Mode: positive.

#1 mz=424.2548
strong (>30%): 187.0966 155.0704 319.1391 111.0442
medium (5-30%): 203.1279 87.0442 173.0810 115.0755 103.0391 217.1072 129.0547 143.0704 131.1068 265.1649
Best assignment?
Best ion formula, uncertain: C19H38NO9+. (p = 0.56). RT 9.4 min.
Peak formulas, by exact mass: m/z 265.1649 C12H25O6+; m/z 217.1072 C10H17O5+; m/z 203.1279 C10H19O4+; m/z 187.0966 C9H15O4+; m/z 173.0810 C8H13O4+; m/z 155.0704 C8H11O3+; m/z 143.0704 C7H11O3+; m/z 131.1068 C7H15O2+; m/z 129.0547 C6H9O3+; m/z 115.0755 C6H11O2+; m/z 111.0442 C6H7O2+; m/z 103.0391 C4H7O3+; m/z 87.0442 C4H7O2+

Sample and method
Source given for the study: environmental samples
Acquired on: Q Exactive
This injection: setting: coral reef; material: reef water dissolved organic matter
Data set: Moorea2021 Diel PearlJam Recharge
Keywords: Coral reefs, DOM
